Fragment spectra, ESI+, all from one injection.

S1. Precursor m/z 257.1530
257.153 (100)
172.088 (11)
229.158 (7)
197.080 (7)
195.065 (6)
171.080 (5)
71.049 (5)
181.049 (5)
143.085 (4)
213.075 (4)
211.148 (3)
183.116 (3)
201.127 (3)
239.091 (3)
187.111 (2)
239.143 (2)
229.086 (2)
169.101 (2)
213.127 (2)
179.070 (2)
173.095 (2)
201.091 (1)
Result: The ion is C17H21O2+. Estimated probability 0.98. It comes off at 366 s.
Peak formulas, by exact mass: m/z 257.153 C17H21O2+ (precursor); m/z 239.143 C17H19O+ loss of H2O; m/z 229.158 C16H21O+ loss of CO; m/z 213.127 C15H17O+ loss of C2H4O; m/z 211.148 C16H19+ loss of CH2O2; m/z 201.127 C14H17O+ loss of C3H4O; m/z 201.091 C13H13O2+ loss of C4H8; m/z 187.111 C13H15O+ loss of C4H6O; m/z 183.116 C14H15+ loss of C3H6O2; m/z 173.095 C12H13O+ loss of C5H8O; m/z 172.088 C12H12O+•; m/z 171.080 C12H11O+ loss of C5H10O; m/z 169.101 C13H13+ loss of C4H8O2; m/z 143.085 C11H11+; m/z 71.049 C4H7O+
Possible structures for C17H20O2 [M+H]+ (probability): CCCC12CCc3cc(O)ccc3C1=C(C)C(=O)C2: 0.10; COc1ccc2c(c1)CCC1=C(C)C(=O)CCC12C: 0.10; none of these: 0.80

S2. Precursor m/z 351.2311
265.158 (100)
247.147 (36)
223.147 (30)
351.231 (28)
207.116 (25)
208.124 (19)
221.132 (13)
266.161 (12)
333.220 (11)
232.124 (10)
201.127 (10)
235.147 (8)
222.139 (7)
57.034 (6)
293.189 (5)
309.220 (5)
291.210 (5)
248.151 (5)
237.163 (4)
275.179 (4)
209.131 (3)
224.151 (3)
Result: The ion is C24H31O2+. Estimated probability 0.99. It comes off at 364 s.
Peak formulas, by exact mass: m/z 351.231 C24H31O2+ (precursor); m/z 333.220 C24H29O+ loss of H2O; m/z 309.220 C22H29O+ loss of C2H2O; m/z 293.189 C21H25O+ loss of C3H6O; m/z 291.210 C22H27+ loss of C2H4O2; m/z 265.158 C19H21O+ loss of C5H10O; m/z 247.147 C19H19+; m/z 237.163 C18H21+; m/z 235.147 C18H19+; m/z 232.124 C18H16+•; m/z 223.147 C17H19+; m/z 221.132 C17H17+; m/z 208.124 C16H16+•; m/z 207.116 C16H15+; m/z 201.127 C14H17O+; m/z 57.034 C3H5O+

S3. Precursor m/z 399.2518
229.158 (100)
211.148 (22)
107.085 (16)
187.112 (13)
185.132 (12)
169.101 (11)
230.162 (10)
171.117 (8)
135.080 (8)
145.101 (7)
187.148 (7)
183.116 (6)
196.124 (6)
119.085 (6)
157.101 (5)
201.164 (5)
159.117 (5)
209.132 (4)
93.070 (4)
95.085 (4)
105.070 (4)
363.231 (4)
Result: The ion is C25H35O4+. Estimated probability 1.00. It comes off at 357 s.
Peak formulas, by exact mass: m/z 229.158 C16H21O+; m/z 211.148 C16H19+; m/z 209.132 C16H17+; m/z 201.164 C15H21+; m/z 187.148 C14H19+; m/z 187.112 C13H15O+; m/z 185.132 C14H17+; m/z 183.116 C14H15+; m/z 171.117 C13H15+; m/z 169.101 C13H13+; m/z 159.117 C12H15+; m/z 157.101 C12H13+; m/z 145.101 C11H13+; m/z 135.080 C9H11O+; m/z 119.085 C9H11+; m/z 107.085 C8H11+; m/z 95.085 C7H11+; m/z 93.070 C7H9+

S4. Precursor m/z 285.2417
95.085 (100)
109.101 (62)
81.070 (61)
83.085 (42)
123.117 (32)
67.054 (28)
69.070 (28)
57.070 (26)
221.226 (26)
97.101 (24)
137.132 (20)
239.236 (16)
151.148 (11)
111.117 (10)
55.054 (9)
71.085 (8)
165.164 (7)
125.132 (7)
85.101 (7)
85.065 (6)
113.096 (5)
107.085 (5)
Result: The ion is C17H33O3+. Estimated probability 0.99. It comes off at 362 s.
Peak formulas, by exact mass: m/z 239.236 C16H31O+ loss of CH2O2; m/z 221.226 C16H29+ loss of CH2O2 + H2O; m/z 165.164 C12H21+; m/z 151.148 C11H19+; m/z 137.132 C10H17+; m/z 125.132 C9H17+; m/z 123.117 C9H15+; m/z 113.096 C7H13O+; m/z 111.117 C8H15+; m/z 109.101 C8H13+; m/z 107.085 C8H11+; m/z 97.101 C7H13+; m/z 95.085 C7H11+; m/z 85.101 C6H13+; m/z 85.065 C5H9O+; m/z 83.085 C6H11+; m/z 81.070 C6H9+; m/z 71.085 C5H11+; m/z 69.070 C5H9+; m/z 67.054 C5H7+; m/z 57.070 C4H9+; m/z 55.054 C4H7+

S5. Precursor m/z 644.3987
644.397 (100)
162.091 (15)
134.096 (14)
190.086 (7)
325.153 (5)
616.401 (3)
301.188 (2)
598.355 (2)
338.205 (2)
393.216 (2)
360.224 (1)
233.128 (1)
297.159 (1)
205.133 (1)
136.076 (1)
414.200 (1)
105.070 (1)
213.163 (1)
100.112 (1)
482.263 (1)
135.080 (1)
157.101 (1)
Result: Ion C32H55N5NaO7+, likely [M+Na]+ of C32H55N5O7; structure open. Another ion of the same compound would help confirm this. Estimated probability 0.93. It comes off at 362 s.
Peak formulas, by exact mass: m/z 644.397 C32H55N5NaO7+ (precursor); m/z 616.401 C31H55N5NaO6+ loss of CO; m/z 598.355 C30H49N5NaO6+ loss of C2H6O; m/z 338.205 C15H29N3NaO4+; m/z 325.153 C19H21N2O3+; m/z 301.188 C16H26N2NaO2+; m/z 297.159 C18H21N2O2+; m/z 233.128 C13H17N2O2+; m/z 213.163 C16H21+; m/z 205.133 C12H17N2O+; m/z 190.086 C11H12NO2+; m/z 162.091 C10H12NO+; m/z 157.101 C12H13+; m/z 136.076 C8H10NO+; m/z 135.080 C9H11O+; m/z 134.096 C9H12N+; m/z 105.070 C8H9+; m/z 100.112 C6H14N+

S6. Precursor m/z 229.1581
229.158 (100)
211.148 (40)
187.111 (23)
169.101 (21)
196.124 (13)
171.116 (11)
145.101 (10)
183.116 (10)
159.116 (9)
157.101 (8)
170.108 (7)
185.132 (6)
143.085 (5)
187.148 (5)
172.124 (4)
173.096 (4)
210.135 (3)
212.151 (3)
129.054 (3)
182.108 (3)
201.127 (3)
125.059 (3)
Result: The ion is C16H21O+. Estimated probability 1.00. It comes off at 366 s.
Peak formulas, by exact mass: m/z 229.158 C16H21O+ (precursor); m/z 211.148 C16H19+ loss of H2O; m/z 201.127 C14H17O+ loss of C2H4; m/z 196.124 C15H16+•; m/z 187.148 C14H19+ loss of C2H2O; m/z 187.111 C13H15O+ loss of C3H6; m/z 185.132 C14H17+ loss of C2H4O; m/z 183.116 C14H15+ loss of C2H6O; m/z 173.096 C12H13O+ loss of C4H8; m/z 172.124 C13H16+•; m/z 171.116 C13H15+ loss of C3H6O; m/z 170.108 C13H14+•; m/z 169.101 C13H13+ loss of C3H8O; m/z 159.116 C12H15+ loss of C4H6O; m/z 157.101 C12H13+ loss of C4H8O; m/z 145.101 C11H13+ loss of C5H8O; m/z 143.085 C11H11+ loss of C5H10O

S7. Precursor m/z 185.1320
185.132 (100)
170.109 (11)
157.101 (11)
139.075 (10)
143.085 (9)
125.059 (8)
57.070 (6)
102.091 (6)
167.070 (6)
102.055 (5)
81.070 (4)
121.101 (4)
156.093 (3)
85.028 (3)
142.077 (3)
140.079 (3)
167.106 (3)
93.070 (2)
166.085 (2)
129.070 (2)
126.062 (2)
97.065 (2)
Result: The ion is C14H17+. Estimated probability 0.99. It comes off at 358 s.
Peak formulas, by exact mass: m/z 185.132 C14H17+ (precursor); m/z 170.109 C13H14+•; m/z 157.101 C12H13+ loss of C2H4; m/z 156.093 C12H12+•; m/z 143.085 C11H11+ loss of C3H6; m/z 142.077 C11H10+•; m/z 129.070 C10H9+ loss of C4H8; m/z 121.101 C9H13+ loss of C5H4; m/z 93.070 C7H9+ loss of C7H8; m/z 81.070 C6H9+; m/z 57.070 C4H9+

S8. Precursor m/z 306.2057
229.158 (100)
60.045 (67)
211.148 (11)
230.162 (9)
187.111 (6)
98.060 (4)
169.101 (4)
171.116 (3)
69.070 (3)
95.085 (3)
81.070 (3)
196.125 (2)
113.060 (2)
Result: The ion is C18H28NO3+. Estimated probability 1.00. It comes off at 358 s.
Peak formulas, by exact mass: m/z 229.158 C16H21O+ loss of C2H7NO2; m/z 211.148 C16H19+ loss of C2H9NO3; m/z 187.111 C13H15O+

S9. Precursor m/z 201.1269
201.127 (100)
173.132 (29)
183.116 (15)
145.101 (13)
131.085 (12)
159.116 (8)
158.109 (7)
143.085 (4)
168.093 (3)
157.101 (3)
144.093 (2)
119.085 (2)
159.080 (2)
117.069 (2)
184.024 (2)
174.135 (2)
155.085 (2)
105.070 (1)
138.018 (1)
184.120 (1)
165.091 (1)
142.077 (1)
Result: The ion is C14H17O+. Estimated probability 1.00. It comes off at 364 s.
Peak formulas, by exact mass: m/z 201.127 C14H17O+ (precursor); m/z 183.116 C14H15+ loss of H2O; m/z 173.132 C13H17+ loss of CO; m/z 168.093 C13H12+•; m/z 159.116 C12H15+ loss of C2H2O; m/z 159.080 C11H11O+ loss of C3H6; m/z 158.109 C12H14+•; m/z 157.101 C12H13+ loss of C2H4O; m/z 155.085 C12H11+ loss of C2H6O; m/z 145.101 C11H13+ loss of C3H4O; m/z 143.085 C11H11+ loss of C3H6O; m/z 131.085 C10H11+ loss of C4H6O; m/z 119.085 C9H11+ loss of C5H6O; m/z 117.069 C9H9+ loss of C5H8O; m/z 105.070 C8H9+ loss of C6H8O

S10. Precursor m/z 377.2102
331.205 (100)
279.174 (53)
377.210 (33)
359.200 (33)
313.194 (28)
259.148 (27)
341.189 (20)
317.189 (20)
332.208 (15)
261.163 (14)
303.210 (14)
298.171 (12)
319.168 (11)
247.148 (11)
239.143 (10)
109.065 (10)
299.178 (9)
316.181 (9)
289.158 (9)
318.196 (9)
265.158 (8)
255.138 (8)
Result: The ion is C25H29O3+. Estimated probability 0.99. It comes off at 358 s.
Peak formulas, by exact mass: m/z 377.210 C25H29O3+ (precursor); m/z 359.200 C25H27O2+ loss of H2O; m/z 341.189 C25H25O+ loss of 2 H2O; m/z 331.205 C24H27O+ loss of CH2O2; m/z 319.168 C22H23O2+ loss of C3H6O; m/z 317.189 C23H25O+ loss of C2H4O2; m/z 313.194 C24H25+ loss of CH2O2 + H2O; m/z 303.210 C23H27+ loss of C2H2O3; m/z 299.178 C23H23+ loss of C2H6O3; m/z 298.171 C23H22+•; m/z 289.158 C21H21O+ loss of C4H8O2; m/z 279.174 C20H23O+ loss of C5H6O2; m/z 265.158 C19H21O+; m/z 261.163 C20H21+; m/z 259.148 C20H19+; m/z 255.138 C17H19O2+; m/z 247.148 C19H19+; m/z 239.143 C17H19O+; m/z 109.065 C7H9O+

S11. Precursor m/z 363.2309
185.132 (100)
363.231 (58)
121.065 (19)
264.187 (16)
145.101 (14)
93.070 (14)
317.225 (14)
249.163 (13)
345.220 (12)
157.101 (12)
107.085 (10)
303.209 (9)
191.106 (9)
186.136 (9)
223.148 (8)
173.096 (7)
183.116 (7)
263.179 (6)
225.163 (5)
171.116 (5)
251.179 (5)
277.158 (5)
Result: The ion is C25H31O2+. Estimated probability 0.95. It comes off at 357 s.
Peak formulas, by exact mass: m/z 363.231 C25H31O2+ (precursor); m/z 345.220 C25H29O+ loss of H2O; m/z 317.225 C24H29+ loss of CH2O2; m/z 303.209 C23H27+ loss of C2H4O2; m/z 277.158 C20H21O+ loss of C5H10O; m/z 264.187 C20H24+•; m/z 263.179 C20H23+; m/z 251.179 C19H23+; m/z 249.163 C19H21+; m/z 225.163 C17H21+; m/z 223.148 C17H19+; m/z 191.106 C12H15O2+; m/z 185.132 C14H17+; m/z 183.116 C14H15+; m/z 173.096 C12H13O+; m/z 171.116 C13H15+; m/z 157.101 C12H13+; m/z 145.101 C11H13+; m/z 121.065 C8H9O+; m/z 107.085 C8H11+; m/z 93.070 C7H9+

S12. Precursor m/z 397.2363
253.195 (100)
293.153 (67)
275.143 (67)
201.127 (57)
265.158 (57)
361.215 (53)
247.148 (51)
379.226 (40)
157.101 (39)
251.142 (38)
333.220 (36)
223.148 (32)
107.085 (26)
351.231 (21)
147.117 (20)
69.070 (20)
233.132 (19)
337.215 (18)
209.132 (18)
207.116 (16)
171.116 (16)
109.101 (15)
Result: The ion is C25H33O4+. Estimated probability 0.99. It comes off at 368 s.
Peak formulas, by exact mass: m/z 379.226 C25H31O3+ loss of H2O; m/z 361.215 C25H29O2+ loss of 2 H2O; m/z 351.231 C24H31O2+ loss of CH2O2; m/z 337.215 C23H29O2+ loss of C2H4O2; m/z 333.220 C24H29O+ loss of CH2O2 + H2O; m/z 293.153 C20H21O2+; m/z 265.158 C19H21O+; m/z 253.195 C19H25+; m/z 251.142 C18H19O+; m/z 247.148 C19H19+; m/z 233.132 C18H17+; m/z 223.148 C17H19+; m/z 209.132 C16H17+; m/z 207.116 C16H15+; m/z 201.127 C14H17O+; m/z 171.116 C13H15+; m/z 157.101 C12H13+; m/z 147.117 C11H15+; m/z 109.101 C8H13+; m/z 107.085 C8H11+; m/z 69.070 C5H9+

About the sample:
Organism or sample type: Alternaria
Mass spectrometer: Q Exactive
Study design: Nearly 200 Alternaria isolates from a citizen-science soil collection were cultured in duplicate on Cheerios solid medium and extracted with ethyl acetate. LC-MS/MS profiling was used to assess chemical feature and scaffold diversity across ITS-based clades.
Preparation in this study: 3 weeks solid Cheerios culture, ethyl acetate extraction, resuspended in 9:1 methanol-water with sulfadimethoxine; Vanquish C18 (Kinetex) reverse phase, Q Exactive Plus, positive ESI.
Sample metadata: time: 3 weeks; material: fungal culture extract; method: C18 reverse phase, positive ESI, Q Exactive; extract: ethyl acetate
Study: Chemical and Genetic Fungal Diversity
Keywords: LCMS, ALTERNARIA
